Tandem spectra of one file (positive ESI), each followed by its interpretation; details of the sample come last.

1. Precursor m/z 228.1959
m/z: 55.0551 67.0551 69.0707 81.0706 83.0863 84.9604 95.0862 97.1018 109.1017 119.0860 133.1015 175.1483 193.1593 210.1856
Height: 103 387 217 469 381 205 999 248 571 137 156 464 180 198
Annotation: The ion is C13H26NO2+. Class: Fatty Acyls. Retention time: 316 s.
Peak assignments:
  55.0551 = C4H7+ (C9H19NO2 lost)
  67.0551 = C5H7+ (C8H19NO2 lost)
  69.0707 = C5H9+ (C8H17NO2 lost)
  81.0706 = C6H9+ (C7H17NO2 lost)
  83.0863 = C6H11+ (C7H15NO2 lost)
  95.0862 = C7H11+ (C6H15NO2 lost)
  97.1018 = C7H13+ (C6H13NO2 lost)
  109.1017 = C8H13+ (C5H13NO2 lost)
  119.0860 = C9H11+ (C4H15NO2 lost)
  133.1015 = C10H13+ (C3H13NO2 lost)
  175.1483 = C13H19+ (2 H2O + NH3 lost)
  193.1593 = C13H21O+ (H2O + NH3 lost)
  210.1856 = C13H24NO+ (H2O lost)

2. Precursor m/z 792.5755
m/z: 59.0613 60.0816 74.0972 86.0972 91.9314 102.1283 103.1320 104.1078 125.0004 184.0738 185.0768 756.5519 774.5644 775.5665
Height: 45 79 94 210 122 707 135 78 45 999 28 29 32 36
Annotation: [M+H]+ of PC 34:1;O2, C42H82NO10P. Retention time: 326 s.
Peak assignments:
  60.0816 = C3H10N+
  74.0972 = C4H12N+
  86.0972 = C5H12N+
  102.1283 = C6H16N+
  104.1078 = C5H14NO+
  125.0004 = C2H6O4P+
  184.0738 = C5H15NO4P+

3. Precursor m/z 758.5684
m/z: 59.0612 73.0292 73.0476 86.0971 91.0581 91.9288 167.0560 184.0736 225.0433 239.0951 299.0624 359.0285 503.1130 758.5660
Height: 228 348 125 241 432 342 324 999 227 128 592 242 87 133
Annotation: Fragments are those of a phosphatidylcholine. Mass fits PC 34:2, C42H80NO8P, as [M+H]+. Retention time: 329 s.
Peak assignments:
  73.0292 = C3H5O2+
  86.0971 = C5H12N+
  184.0736 = C5H15NO4P+
  239.0951 = C15H13NO2+•
  758.5660 = C42H81NO8P+ (precursor)

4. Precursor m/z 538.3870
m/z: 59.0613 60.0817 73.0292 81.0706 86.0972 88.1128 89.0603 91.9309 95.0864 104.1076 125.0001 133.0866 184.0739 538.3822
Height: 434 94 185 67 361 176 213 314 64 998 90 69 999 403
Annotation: [M+H]+ of LPC 19:0, C27H56NO7P (rule-based lipid annotation). Retention time: 331 s.
Peak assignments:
  60.0817 = C3H10N+
  73.0292 = C3H5O2+
  81.0706 = C6H9+
  86.0972 = C5H12N+
  88.1128 = C5H14N+
  95.0864 = C7H11+
  104.1076 = C5H14NO+
  125.0001 = C2H6O4P+
  184.0739 = C5H15NO4P+

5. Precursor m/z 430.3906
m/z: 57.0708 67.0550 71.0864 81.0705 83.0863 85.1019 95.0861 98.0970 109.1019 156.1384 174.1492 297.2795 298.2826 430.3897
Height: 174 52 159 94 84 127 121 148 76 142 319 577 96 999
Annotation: Likely formula C25H51NO4 ([M+H]+, ion C25H52NO4+). Retention time: 342 s.
Peak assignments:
  57.0708 = C4H9+
  67.0550 = C5H7+
  71.0864 = C5H11+
  81.0705 = C6H9+
  83.0863 = C6H11+
  85.1019 = C6H13+
  95.0861 = C7H11+
  98.0970 = C6H12N+
  109.1019 = C8H13+
  156.1384 = C9H18NO+
  174.1492 = C9H20NO2+
  297.2795 = C19H37O2+ (C6H15NO2 lost)
  430.3897 = C25H52NO4+ (precursor)
Chance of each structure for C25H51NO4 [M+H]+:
  CCCCCCCCCCCCCCCC(=O)OC(C)CN(CC(C)O)CC(C)O (in silico) (0.19)
  not listed (0.81)

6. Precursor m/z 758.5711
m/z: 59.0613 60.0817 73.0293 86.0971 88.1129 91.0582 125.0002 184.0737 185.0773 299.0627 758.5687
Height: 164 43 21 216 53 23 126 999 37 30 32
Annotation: PC 34:2, C42H80NO8P, [M+H]+; phosphatidylcholine by its class-specific fragments. Only the total of carbons and double bonds is known. Retention time: 358 s.
Peak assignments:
  60.0817 = C3H10N+
  86.0971 = C5H12N+
  88.1129 = C5H14N+
  125.0002 = C2H6O4P+
  184.0737 = C5H15NO4P+
  758.5687 = C42H81NO8P+ (precursor)

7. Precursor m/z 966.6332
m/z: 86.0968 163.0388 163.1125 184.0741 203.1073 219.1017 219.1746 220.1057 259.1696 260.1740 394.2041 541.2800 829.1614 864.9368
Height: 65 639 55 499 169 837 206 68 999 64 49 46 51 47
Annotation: Unassigned. Retention time: 362 s.

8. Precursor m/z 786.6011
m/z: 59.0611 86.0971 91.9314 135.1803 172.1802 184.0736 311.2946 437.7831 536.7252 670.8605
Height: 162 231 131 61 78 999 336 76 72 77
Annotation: Fragments are those of a phosphatidylcholine. Mass fits PC 36:2, C44H84NO8P, as [M+H]+. Retention time: 365 s.
Peak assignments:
  86.0971 = C5H12N+
  184.0736 = C5H15NO4P+
  311.2946 = C20H39O2+

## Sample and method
Sample origin: Homo sapiens
Mass spectrometer: Q-Exactive
Preparation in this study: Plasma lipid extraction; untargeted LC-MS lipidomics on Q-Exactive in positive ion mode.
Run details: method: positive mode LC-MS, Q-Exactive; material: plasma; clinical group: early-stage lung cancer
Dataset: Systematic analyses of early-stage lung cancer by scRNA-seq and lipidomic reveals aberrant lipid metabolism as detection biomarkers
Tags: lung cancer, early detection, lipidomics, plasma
